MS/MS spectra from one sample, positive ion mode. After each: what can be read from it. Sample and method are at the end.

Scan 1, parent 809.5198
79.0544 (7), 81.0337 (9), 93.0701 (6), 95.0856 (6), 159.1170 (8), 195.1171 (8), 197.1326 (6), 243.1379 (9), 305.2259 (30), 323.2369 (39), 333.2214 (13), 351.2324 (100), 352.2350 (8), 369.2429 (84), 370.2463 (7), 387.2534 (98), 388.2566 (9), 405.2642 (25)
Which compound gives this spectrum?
The ion is C48H73O10+. Estimated probability 0.99. RT 4.4 min.
Peak assignments: 405.2642: C24H37O5+ | 387.2534: C24H35O4+ | 369.2429: C24H33O3+ | 351.2324: C24H31O2+ | 333.2214: C24H29O+ | 323.2369: C23H31O+ | 305.2259: C23H29+ | 243.1379: C16H19O2+ | 197.1326: C15H17+ | 195.1171: C15H15+ | 159.1170: C12H15+ | 95.0856: C7H11+ | 93.0701: C7H9+ | 81.0337: C5H5O+ | 79.0544: C6H7+

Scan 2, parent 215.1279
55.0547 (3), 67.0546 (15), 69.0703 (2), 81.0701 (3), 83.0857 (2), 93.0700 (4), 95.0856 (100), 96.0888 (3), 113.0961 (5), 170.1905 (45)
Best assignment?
Likely formula C11H18O4 ([M+H]+, ion C11H19O4+). Estimated probability 0.93. RT 4.5 min.
Peak assignments: 113.0961: C7H13O+ (C4H6O3 lost) | 95.0856: C7H11+ (C4H8O4 lost) | 93.0700: C7H9+ (C4H10O4 lost) | 67.0546: C5H7+ (C6H12O4 lost)

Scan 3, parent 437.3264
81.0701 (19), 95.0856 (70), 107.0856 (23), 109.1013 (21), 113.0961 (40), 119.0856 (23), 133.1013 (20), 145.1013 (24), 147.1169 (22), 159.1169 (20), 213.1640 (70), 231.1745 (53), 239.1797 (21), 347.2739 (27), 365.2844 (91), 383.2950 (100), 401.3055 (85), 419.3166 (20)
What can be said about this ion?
Level 3: related to the [M+H-H2O]+ ion of 5beta-Bufol, CC(CCCC(C)(O)CO)C1CCC2C3C(O)CC4CC(O)CCC4(C)C3CC(O)C12C, with +O -CH2 (+1.9793 Da). That gives C26H45O5+. The link is tentative. RT 4.5 min.
Peak assignments: 401.3055: C26H41O3+ (2 H2O lost) | 383.2950: C26H39O2+ (3 H2O lost) | 365.2844: C26H37O+ (H8O4 lost) | 239.1797: C18H23+ (C8H22O5 lost) | 231.1745: C16H23O+ | 213.1640: C16H21+ | 159.1169: C12H15+ | 147.1169: C11H15+ | 145.1013: C11H13+ | 119.0856: C9H11+ | 109.1013: C8H13+ | 107.0856: C8H11+ | 95.0856: C7H11+

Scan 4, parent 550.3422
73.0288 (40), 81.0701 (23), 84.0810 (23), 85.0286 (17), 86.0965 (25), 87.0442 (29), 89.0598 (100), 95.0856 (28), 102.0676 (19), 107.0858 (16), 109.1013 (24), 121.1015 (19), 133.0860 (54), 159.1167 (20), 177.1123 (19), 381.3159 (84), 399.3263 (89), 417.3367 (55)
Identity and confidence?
The ion is C27H52NO8S+. Estimated probability 0.93. RT 4.6 min.
Peak assignments: 159.1167: C12H15+ | 121.1015: C9H13+ | 109.1013: C8H13+ | 107.0858: C8H11+ | 95.0856: C7H11+ | 87.0442: C4H7O2+ | 85.0286: C4H5O2+ | 81.0701: C6H9+ | 73.0288: C3H5O2+

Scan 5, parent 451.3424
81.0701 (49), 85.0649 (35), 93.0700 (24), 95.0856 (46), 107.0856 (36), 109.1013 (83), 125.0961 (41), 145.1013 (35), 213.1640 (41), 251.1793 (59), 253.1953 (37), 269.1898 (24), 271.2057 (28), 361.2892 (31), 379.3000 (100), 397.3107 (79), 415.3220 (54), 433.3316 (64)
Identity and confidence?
Likely formula C27H46O5 ([M+H]+, ion C27H47O5+). Class: Steroids and steroid derivatives. Estimated probability 0.72. RT 4.6 min.
Peak assignments: 433.3316: C27H45O4+ (H2O lost) | 415.3220: C27H43O3+ (2 H2O lost) | 397.3107: C27H41O2+ (3 H2O lost) | 379.3000: C27H39O+ (H8O4 lost) | 361.2892: C27H37+ (H10O5 lost) | 213.1640: C16H21+ | 145.1013: C11H13+ | 125.0961: C8H13O+ | 109.1013: C8H13+ | 107.0856: C8H11+ | 95.0856: C7H11+ | 93.0700: C7H9+ | 85.0649: C5H9O+ | 81.0701: C6H9+

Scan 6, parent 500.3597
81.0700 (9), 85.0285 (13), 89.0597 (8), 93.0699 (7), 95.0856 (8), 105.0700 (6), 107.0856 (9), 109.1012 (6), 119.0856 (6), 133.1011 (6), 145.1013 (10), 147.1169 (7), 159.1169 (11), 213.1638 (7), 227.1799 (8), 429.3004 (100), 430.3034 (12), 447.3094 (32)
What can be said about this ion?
The ion is C27H50NO7+. Class: Steroids and steroid derivatives. Estimated probability 1.00. RT 4.8 min.
Peak assignments: 447.3094: C27H43O5+ (2 H2O + NH3 lost) | 429.3004: C27H41O4+ (H9NO3 lost) | 227.1799: C17H23+ | 213.1638: C16H21+ | 159.1169: C12H15+ | 147.1169: C11H15+ | 145.1013: C11H13+ | 119.0856: C9H11+ | 109.1012: C8H13+ | 107.0856: C8H11+ | 105.0700: C8H9+ | 95.0856: C7H11+ | 93.0699: C7H9+ | 85.0285: C4H5O2+ | 81.0700: C6H9+

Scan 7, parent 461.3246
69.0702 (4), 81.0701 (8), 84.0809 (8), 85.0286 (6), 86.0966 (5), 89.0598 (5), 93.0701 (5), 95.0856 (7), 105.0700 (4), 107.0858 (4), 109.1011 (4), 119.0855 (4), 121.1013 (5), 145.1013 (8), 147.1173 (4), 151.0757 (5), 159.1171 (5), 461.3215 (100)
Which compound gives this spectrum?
C23H45N2O7+ fits the precursor and fragments; [M+NH4]+ of C23H41NO7. Structure not assigned. RT 4.8 min.
Peak assignments: 461.3215: C23H45N2O7+ (precursor) | 159.1171: C12H15+ | 151.0757: C9H11O2+ | 147.1173: C11H15+ | 145.1013: C11H13+ | 121.1013: C9H13+ | 119.0855: C9H11+ | 109.1011: C8H13+ | 107.0858: C8H11+ | 105.0700: C8H9+ | 95.0856: C7H11+ | 93.0701: C7H9+ | 89.0598: C4H9O2+ | 86.0966: C5H12N+ | 85.0286: C4H5O2+ | 84.0809: C5H10N+ | 81.0701: C6H9+ | 69.0702: C5H9+

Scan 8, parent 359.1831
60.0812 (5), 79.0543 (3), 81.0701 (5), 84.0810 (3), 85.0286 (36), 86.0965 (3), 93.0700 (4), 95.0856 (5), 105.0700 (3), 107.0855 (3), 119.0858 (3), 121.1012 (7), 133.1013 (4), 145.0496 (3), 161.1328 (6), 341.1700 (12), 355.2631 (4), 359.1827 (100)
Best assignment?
Likely formula C19H28O5 ([M+Na]+, ion C19H28NaO5+). Estimated probability 0.92. RT 4.9 min.
Peak assignments: 359.1827: C19H28NaO5+ (precursor) | 161.1328: C12H17+ (C7H11NaO5 lost) | 145.0496: C6H9O4+ | 121.1012: C9H13+ | 119.0858: C9H11+ | 107.0855: C8H11+ | 105.0700: C8H9+ | 95.0856: C7H11+ | 93.0700: C7H9+ | 85.0286: C4H5O2+ | 81.0701: C6H9+ | 79.0543: C6H7+

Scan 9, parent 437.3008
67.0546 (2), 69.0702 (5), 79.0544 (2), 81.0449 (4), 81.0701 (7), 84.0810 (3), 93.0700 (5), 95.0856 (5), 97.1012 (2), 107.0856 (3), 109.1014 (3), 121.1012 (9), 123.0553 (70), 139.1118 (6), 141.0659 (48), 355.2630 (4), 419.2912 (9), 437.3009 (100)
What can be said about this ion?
Likely formula C24H40N2O5 ([M+H]+, ion C24H41N2O5+). Estimated probability 0.76. RT 4.9 min.
Peak assignments: 437.3009: C24H41N2O5+ (precursor) | 419.2912: C24H39N2O4+ (H2O lost) | 141.0659: C6H9N2O2+ | 139.1118: C9H15O+ | 123.0553: C6H7N2O+ | 121.1012: C9H13+ | 95.0856: C7H11+ | 93.0700: C7H9+ | 81.0701: C6H9+ | 81.0449: C4H5N2+ | 69.0702: C5H9+

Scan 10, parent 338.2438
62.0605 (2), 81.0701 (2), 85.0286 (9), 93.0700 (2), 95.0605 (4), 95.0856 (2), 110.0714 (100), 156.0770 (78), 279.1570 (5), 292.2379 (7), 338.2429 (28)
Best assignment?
C18H31N3O3, [M+H]+, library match (level 2). SMILES CCCCCCCCCCCC(=O)NC(Cc1c[nH]cn1)C(=O)O Alternative with the same formula: His-C12:0. RT 5.0 min.
Peak assignments: 338.2429: C18H32N3O3+ (precursor) | 292.2379: C17H30N3O+ (CH2O2 lost) | 156.0770: C6H10N3O2+ (C12H22O lost) | 110.0714: C5H8N3+ | 95.0856: C7H11+ | 95.0605: C5H7N2+ | 81.0701: C6H9+

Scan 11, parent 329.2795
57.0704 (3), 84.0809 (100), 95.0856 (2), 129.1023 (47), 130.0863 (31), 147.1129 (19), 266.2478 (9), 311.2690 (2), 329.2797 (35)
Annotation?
[M+H]+ of Lys-C12:0 (C18H36N2O3); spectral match. CCCCCCCCCCCC(=O)NC(CCCCN)C(=O)O The spectrum does not place double bonds or branches. RT 5.1 min.
Peak assignments: 329.2797: C18H37N2O3+ (precursor) | 311.2690: C18H35N2O2+ (H2O lost) | 266.2478: C17H32NO+ (CH5NO2 lost) | 147.1129: C6H15N2O2+ (C12H22O lost) | 130.0863: C6H12NO2+ (C12H25NO lost) | 129.1023: C6H13N2O+ | 95.0856: C7H11+ | 84.0809: C5H10N+ | 57.0704: C4H9+

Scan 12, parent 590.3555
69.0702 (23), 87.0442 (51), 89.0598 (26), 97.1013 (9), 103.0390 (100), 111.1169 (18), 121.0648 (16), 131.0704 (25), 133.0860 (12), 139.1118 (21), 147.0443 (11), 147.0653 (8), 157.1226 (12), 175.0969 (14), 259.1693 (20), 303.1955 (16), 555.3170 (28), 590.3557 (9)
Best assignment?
Likely formula C29H48O11 ([M+NH4]+, ion C29H52NO11+). Estimated probability 0.95. RT 5.1 min.
Peak assignments: 590.3557: C29H52NO11+ (precursor) | 555.3170: C29H47O10+ (H2O + NH3 lost) | 303.1955: C19H27O3+ | 259.1693: C17H23O2+ | 175.0969: C8H15O4+ | 157.1226: C9H17O2+ | 147.0653: C6H11O4+ | 147.0443: C9H7O2+ | 139.1118: C9H15O+ | 131.0704: C6H11O3+ | 121.0648: C8H9O+ | 111.1169: C8H15+ | 103.0390: C4H7O3+ | 97.1013: C7H13+ | 89.0598: C4H9O2+ | 87.0442: C4H7O2+ | 69.0702: C5H9+

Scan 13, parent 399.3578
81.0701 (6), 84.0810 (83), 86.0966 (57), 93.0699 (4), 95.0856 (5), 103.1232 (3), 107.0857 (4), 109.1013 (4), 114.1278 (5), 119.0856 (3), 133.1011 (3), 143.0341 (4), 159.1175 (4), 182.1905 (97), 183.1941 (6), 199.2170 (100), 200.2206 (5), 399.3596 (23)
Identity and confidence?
Best formula C23H46N2O3 as [M+H]+; not identified further. RT 5.1 min.
Peak assignments: 399.3596: C23H47N2O3+ (precursor) | 199.2170: C12H27N2+ | 182.1905: C12H24N+ | 114.1278: C7H16N+ | 109.1013: C8H13+ | 107.0857: C8H11+ | 95.0856: C7H11+ | 86.0966: C5H12N+ | 84.0810: C5H10N+ | 81.0701: C6H9+

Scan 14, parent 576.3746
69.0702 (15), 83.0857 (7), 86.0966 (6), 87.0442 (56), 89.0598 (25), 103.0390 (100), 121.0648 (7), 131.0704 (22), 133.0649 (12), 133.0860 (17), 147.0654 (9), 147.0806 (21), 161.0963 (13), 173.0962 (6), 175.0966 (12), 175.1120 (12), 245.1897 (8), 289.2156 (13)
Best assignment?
Likely formula C29H50O10 ([M+NH4]+, ion C29H54NO10+). Estimated probability 0.93. RT 5.2 min.
Peak assignments: 289.2156: C19H29O2+ | 245.1897: C17H25O+ | 175.1120: C12H15O+ | 175.0966: C8H15O4+ | 173.0962: C12H13O+ | 161.0963: C11H13O+ | 147.0806: C10H11O+ | 147.0654: C6H11O4+ | 133.0649: C9H9O+ | 131.0704: C6H11O3+ | 121.0648: C8H9O+ | 103.0390: C4H7O3+ | 89.0598: C4H9O2+ | 87.0442: C4H7O2+ | 83.0857: C6H11+ | 69.0702: C5H9+

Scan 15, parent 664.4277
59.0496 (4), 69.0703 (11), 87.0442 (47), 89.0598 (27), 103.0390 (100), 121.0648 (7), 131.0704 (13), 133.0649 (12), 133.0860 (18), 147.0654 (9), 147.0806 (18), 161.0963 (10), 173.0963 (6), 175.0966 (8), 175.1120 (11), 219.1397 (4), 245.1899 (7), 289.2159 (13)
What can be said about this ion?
Likely formula C33H58O12 ([M+NH4]+, ion C33H62NO12+). Estimated probability 0.92. RT 5.2 min.
Peak assignments: 289.2159: C19H29O2+ | 245.1899: C17H25O+ | 175.1120: C12H15O+ | 175.0966: C8H15O4+ | 173.0963: C12H13O+ | 161.0963: C11H13O+ | 147.0806: C10H11O+ | 147.0654: C6H11O4+ | 133.0649: C9H9O+ | 131.0704: C6H11O3+ | 121.0648: C8H9O+ | 103.0390: C4H7O3+ | 89.0598: C4H9O2+ | 87.0442: C4H7O2+ | 69.0703: C5H9+ | 59.0496: C3H7O+

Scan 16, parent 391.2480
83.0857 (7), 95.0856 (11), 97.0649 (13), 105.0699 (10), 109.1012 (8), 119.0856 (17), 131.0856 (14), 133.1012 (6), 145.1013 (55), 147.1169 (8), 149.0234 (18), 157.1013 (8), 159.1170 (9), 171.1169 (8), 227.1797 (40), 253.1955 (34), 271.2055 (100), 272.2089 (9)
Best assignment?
Likely formula C23H34O5 ([M+H]+, ion C23H35O5+). Class: Steroids and steroid derivatives. Estimated probability 0.94. RT 5.2 min.
Peak assignments: 271.2055: C19H27O+ (C4H8O4 lost) | 253.1955: C19H25+ (C4H10O5 lost) | 227.1797: C17H23+ (C6H12O5 lost) | 171.1169: C13H15+ | 159.1170: C12H15+ | 157.1013: C12H13+ | 149.0234: C8H5O3+ | 147.1169: C11H15+ | 145.1013: C11H13+ | 131.0856: C10H11+ | 119.0856: C9H11+ | 109.1012: C8H13+ | 105.0699: C8H9+ | 97.0649: C6H9O+ | 95.0856: C7H11+ | 83.0857: C6H11+

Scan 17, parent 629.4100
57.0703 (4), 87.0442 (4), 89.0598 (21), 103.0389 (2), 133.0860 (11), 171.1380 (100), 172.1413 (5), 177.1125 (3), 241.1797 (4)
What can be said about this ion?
The ion is C30H61O13+. Estimated probability 0.95. RT 5.3 min.
Peak assignments: 171.1380: C10H19O2+ | 89.0598: C4H9O2+ | 57.0703: C4H9+

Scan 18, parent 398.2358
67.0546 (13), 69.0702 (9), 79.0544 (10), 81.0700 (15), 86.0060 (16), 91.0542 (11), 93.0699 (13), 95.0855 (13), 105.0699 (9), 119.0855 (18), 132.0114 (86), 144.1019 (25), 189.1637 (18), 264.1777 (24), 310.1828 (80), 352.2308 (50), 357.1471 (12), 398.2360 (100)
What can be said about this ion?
Ion formula probably C21H36NO4S+. Estimated probability 0.56. RT 5.5 min.
Peak assignments: 398.2360: C21H36NO4S+ (precursor) | 352.2308: C20H34NO2S+ (CH2O2 lost) | 310.1828: C17H28NO2S+ (C4H8O2 lost) | 264.1777: C16H26NS+ (C5H10O4 lost) | 189.1637: C14H21+ | 144.1019: C7H14NO2+ | 132.0114: C4H6NO2S+ | 119.0855: C9H11+ | 105.0699: C8H9+ | 95.0855: C7H11+ | 93.0699: C7H9+ | 91.0542: C7H7+ | 86.0060: C3H4NS+ | 81.0700: C6H9+ | 79.0544: C6H7+ | 69.0702: C5H9+ | 67.0546: C5H7+

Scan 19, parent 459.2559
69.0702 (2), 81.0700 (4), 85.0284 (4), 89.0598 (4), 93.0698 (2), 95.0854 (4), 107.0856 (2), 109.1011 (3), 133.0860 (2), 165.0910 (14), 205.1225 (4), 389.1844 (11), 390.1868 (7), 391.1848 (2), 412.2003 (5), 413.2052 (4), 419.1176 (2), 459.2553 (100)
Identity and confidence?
Likely formula C21H40O9 ([M+Na]+, ion C21H40NaO9+). This ion alone may not settle the call. Estimated probability 0.90. RT 5.8 min.
Peak assignments: 459.2553: C21H40NaO9+ (precursor) | 205.1225: C13H17O2+ | 165.0910: C10H13O2+ | 109.1011: C8H13+ | 107.0856: C8H11+ | 95.0854: C7H11+ | 93.0698: C7H9+ | 89.0598: C4H9O2+ | 85.0284: C4H5O2+ | 81.0700: C6H9+ | 69.0702: C5H9+

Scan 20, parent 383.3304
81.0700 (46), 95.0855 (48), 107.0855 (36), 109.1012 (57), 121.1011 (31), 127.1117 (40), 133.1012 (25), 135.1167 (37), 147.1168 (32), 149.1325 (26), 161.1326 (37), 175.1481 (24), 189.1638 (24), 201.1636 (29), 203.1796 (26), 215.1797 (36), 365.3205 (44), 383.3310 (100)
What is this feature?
Level 2: 24-oxocholesterol (LMST01010133) | C27H44O2 | [M+H-H2O]+ | CC(C)C(=O)CCC(C)C1CCC2C3CC=C4CC(O)CCC4(C)C3CCC12C. RT 5.8 min.
Peak assignments: 383.3310: C27H43O+ (precursor) | 365.3205: C27H41+ (H2O lost) | 215.1797: C16H23+ (C11H20O lost) | 203.1796: C15H23+ (C12H20O lost) | 201.1636: C15H21+ (C12H22O lost) | 189.1638: C14H21+ (C13H22O lost) | 175.1481: C13H19+ | 161.1326: C12H17+ | 149.1325: C11H17+ | 147.1168: C11H15+ | 135.1167: C10H15+ | 127.1117: C8H15O+ (*C(C)CCC(=O)C(C)C) | 121.1011: C9H13+ | 109.1012: C8H13+ | 107.0855: C8H11+ | 95.0855: C7H11+ | 81.0700: C6H9+

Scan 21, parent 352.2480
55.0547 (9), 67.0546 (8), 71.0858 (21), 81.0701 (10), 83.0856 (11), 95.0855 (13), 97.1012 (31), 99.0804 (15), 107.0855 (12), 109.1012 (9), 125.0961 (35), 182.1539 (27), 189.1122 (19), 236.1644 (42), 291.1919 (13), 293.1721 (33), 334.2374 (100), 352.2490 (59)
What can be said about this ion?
The ion is C20H34NO4+. Class: Fatty Acyls. Estimated probability 0.99. RT 5.8 min.
Peak assignments: 352.2490: C20H34NO4+ (precursor) | 334.2374: C20H32NO3+ (H2O lost) | 236.1644: C14H22NO2+ (C6H12O2 lost) | 189.1122: C9H17O4+ (C11H17N lost) | 182.1539: C11H20NO+ (C9H14O3 lost) | 125.0961: C8H13O+ | 109.1012: C8H13+ | 107.0855: C8H11+ | 99.0804: C6H11O+ | 97.1012: C7H13+ | 95.0855: C7H11+ | 83.0856: C6H11+ | 81.0701: C6H9+ | 71.0858: C5H11+ | 67.0546: C5H7+ | 55.0547: C4H7+

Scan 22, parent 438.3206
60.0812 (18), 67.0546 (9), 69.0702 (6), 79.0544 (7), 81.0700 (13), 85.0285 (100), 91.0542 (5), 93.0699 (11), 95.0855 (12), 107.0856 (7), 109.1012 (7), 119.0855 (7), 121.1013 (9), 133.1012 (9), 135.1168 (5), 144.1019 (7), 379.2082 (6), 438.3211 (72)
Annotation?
[M+H]+ of CAR 18:3;O, C25H43NO5 (rule-based lipid annotation). Only the carbons, unsaturation and extra oxygens of the chain are known. RT 5.8 min.
Peak assignments: 438.3211: C25H44NO5+ (precursor) | 144.1019: C7H14NO2+ | 135.1168: C10H15+ | 121.1013: C9H13+ | 119.0855: C9H11+ | 109.1012: C8H13+ | 107.0856: C8H11+ | 95.0855: C7H11+ | 93.0699: C7H9+ | 91.0542: C7H7+ | 85.0285: C4H5O2+ | 81.0700: C6H9+ | 79.0544: C6H7+ | 69.0702: C5H9+ | 67.0546: C5H7+ | 60.0812: C3H10N+

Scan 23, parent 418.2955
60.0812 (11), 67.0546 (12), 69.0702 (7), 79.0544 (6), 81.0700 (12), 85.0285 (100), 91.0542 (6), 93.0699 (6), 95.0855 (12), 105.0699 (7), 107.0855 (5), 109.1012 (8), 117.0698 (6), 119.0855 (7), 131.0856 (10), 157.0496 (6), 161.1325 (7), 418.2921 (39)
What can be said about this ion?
[M+H]+ of CAR 18:5, C25H39NO4 (rule-based lipid annotation). Double-bond position and branching are not determined. RT 5.8 min.
Peak assignments: 418.2921: C25H40NO4+ (precursor) | 161.1325: C12H17+ | 157.0496: C7H9O4+ | 131.0856: C10H11+ | 119.0855: C9H11+ | 117.0698: C9H9+ | 109.1012: C8H13+ | 107.0855: C8H11+ | 105.0699: C8H9+ | 95.0855: C7H11+ | 93.0699: C7H9+ | 91.0542: C7H7+ | 85.0285: C4H5O2+ | 81.0700: C6H9+ | 79.0544: C6H7+ | 69.0702: C5H9+ | 67.0546: C5H7+ | 60.0812: C3H10N+

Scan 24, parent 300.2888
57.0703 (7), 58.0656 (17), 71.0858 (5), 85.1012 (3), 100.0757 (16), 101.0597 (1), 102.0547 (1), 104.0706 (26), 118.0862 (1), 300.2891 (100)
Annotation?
The ion is C18H38NO2+. Estimated probability 1.00. RT 6.0 min.
Peak assignments: 300.2891: C18H38NO2+ (precursor) | 118.0862: C5H12NO2+ (C13H26 lost) | 104.0706: C4H10NO2+ (C14H28 lost) | 100.0757: C5H10NO+ | 85.1012: C6H13+ | 71.0858: C5H11+ | 58.0656: C3H8N+ | 57.0703: C4H9+
Structure candidates, most likely first: laurcetium, CCCCCCCCCCCC[N+](C)(C)CC(=O)OCC as [M]+, p=6% | carboxymethyl-dimethyl-tetradecylazanium, CCCCCCCCCCCCCC[N+](C)(C)CC(=O)O as [M+H]+, p=4% | other, p=90%

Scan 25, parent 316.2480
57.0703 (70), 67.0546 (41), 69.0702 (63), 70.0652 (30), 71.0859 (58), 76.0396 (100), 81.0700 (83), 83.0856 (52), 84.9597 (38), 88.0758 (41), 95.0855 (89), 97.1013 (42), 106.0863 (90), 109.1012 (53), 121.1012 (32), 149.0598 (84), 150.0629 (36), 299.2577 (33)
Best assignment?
The ion is C17H34NO4+. Estimated probability 0.98. RT 6.1 min.
Peak assignments: 149.0598: C9H9O2+ (C8H25NO2 lost) | 121.1012: C9H13+ (C8H21NO4 lost) | 109.1012: C8H13+ | 106.0863: C4H12NO2+ | 97.1013: C7H13+ | 95.0855: C7H11+ | 88.0758: C4H10NO+ | 83.0856: C6H11+ | 81.0700: C6H9+ | 76.0396: C2H6NO2+ | 71.0859: C5H11+ | 70.0652: C4H8N+ | 69.0702: C5H9+ | 67.0546: C5H7+ | 57.0703: C4H9+

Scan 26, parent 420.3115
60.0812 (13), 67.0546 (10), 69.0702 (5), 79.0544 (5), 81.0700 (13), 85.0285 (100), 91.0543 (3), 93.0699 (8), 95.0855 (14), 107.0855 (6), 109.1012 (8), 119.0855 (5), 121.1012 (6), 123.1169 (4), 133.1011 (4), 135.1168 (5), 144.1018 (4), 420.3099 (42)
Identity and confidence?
CAR 18:4, C25H41NO4, [M+H]+; acylcarnitine by its class-specific fragments. RT 6.1 min.
Peak assignments: 420.3099: C25H42NO4+ (precursor) | 144.1018: C7H14NO2+ | 135.1168: C10H15+ | 121.1012: C9H13+ | 119.0855: C9H11+ | 109.1012: C8H13+ | 107.0855: C8H11+ | 95.0855: C7H11+ | 93.0699: C7H9+ | 85.0285: C4H5O2+ | 81.0700: C6H9+ | 79.0544: C6H7+ | 69.0702: C5H9+ | 67.0546: C5H7+ | 60.0812: C3H10N+

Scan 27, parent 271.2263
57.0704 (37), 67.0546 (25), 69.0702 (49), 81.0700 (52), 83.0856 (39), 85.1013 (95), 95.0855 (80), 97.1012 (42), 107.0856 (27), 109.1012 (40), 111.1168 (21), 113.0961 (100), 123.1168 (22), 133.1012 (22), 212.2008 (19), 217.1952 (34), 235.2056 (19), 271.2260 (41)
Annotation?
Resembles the [M+H-H2O]+ spectrum of FA 18:1;O2 (m/z 297.2424); the precursor differs by -C2H2. Ion formula C16H31O3+. The formula is firmer than the structure. RT 6.4 min.
Peak assignments: 271.2260: C16H31O3+ (precursor) | 235.2056: C16H27O+ (2 H2O lost) | 217.1952: C16H25+ (3 H2O lost) | 123.1168: C9H15+ (C7H16O3 lost) | 113.0961: C7H13O+ (C9H18O2 lost) | 111.1168: C8H15+ (C8H16O3 lost) | 109.1012: C8H13+ (C8H18O3 lost) | 107.0856: C8H11+ (C8H20O3 lost) | 97.1012: C7H13+ (C9H18O3 lost) | 95.0855: C7H11+ (C9H20O3 lost) | 85.1013: C6H13+ (C10H18O3 lost) | 83.0856: C6H11+ (C10H20O3 lost) | 81.0700: C6H9+ (C10H22O3 lost) | 69.0702: C5H9+ | 67.0546: C5H7+ | 57.0704: C4H9+

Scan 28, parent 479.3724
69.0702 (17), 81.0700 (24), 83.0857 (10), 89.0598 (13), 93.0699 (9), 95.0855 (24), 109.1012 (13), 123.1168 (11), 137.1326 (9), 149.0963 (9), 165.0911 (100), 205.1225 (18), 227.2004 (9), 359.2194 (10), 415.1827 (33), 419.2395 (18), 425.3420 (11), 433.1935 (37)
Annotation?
Likely formula C29H50O5 ([M+H]+, ion C29H51O5+). Class: Prenol lipids. Estimated probability 0.92. RT 6.4 min.
Peak assignments: 425.3420: C29H45O2+ (3 H2O lost) | 227.2004: C14H27O2+ | 205.1225: C13H17O2+ | 165.0911: C10H13O2+ | 149.0963: C10H13O+ | 137.1326: C10H17+ | 123.1168: C9H15+ | 109.1012: C8H13+ | 95.0855: C7H11+ | 93.0699: C7H9+ | 83.0857: C6H11+ | 81.0700: C6H9+ | 69.0702: C5H9+
Structure candidates for C29H50O5 [M+H]+, most likely first: Cc1c(C)c2c(c(C)c1O)CCC(C)(CCCC(C)CCCC(C)(O)CCC(O)C(C)(C)O)O2, p=28% | Cc1c(C)c2c(c(C)c1O)CCC(C)(CCCC(CO)CCCC(CO)CCCC(C)CO)O2, p=11% | CCC(O)C(O)CCC(C)(O)CCCC(C)CCCC1(C)CCc2c(C)c(O)c(C)c(C)c2O1, p=8% | other, p=53%

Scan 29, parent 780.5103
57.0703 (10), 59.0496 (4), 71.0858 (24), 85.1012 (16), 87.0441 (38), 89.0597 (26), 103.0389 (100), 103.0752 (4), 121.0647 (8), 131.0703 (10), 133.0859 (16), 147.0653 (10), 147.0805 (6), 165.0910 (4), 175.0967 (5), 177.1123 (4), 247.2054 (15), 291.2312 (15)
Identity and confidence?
Likely formula C39H70O14 ([M+NH4]+, ion C39H74NO14+). Estimated probability 0.99. RT 6.7 min.
Peak assignments: 291.2312: C19H31O2+ | 247.2054: C17H27O+ | 175.0967: C8H15O4+ | 165.0910: C10H13O2+ | 147.0805: C10H11O+ | 147.0653: C6H11O4+ | 131.0703: C6H11O3+ | 121.0647: C8H9O+ | 103.0389: C4H7O3+ | 89.0597: C4H9O2+ | 87.0441: C4H7O2+ | 85.1012: C6H13+ | 71.0858: C5H11+ | 59.0496: C3H7O+ | 57.0703: C4H9+
Structure candidates for C39H70O14 [M+NH4]+, most likely first: CCCCCCCCCc1ccc(OCCOCCOCCOCCOCCOCCOCCOCCOCCOCCOCCOCC(=O)O)cc1, p=43% | CCC(C)CCC(CC)c1ccc(OCCOCCOCCOCCOCCOCCOCCOCCOCCOCCOCCOCC(=O)O)cc1, p=6% | other, p=51%

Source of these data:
Organism: Homo sapiens
Instrument: Q Exactive
Study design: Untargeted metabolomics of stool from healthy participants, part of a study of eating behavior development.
Method: C18 RP-UHPLC, Q Exactive, positive mode
Extract: ethanol-water (9:1)
Clinical group: healthy
Material: stool
Study: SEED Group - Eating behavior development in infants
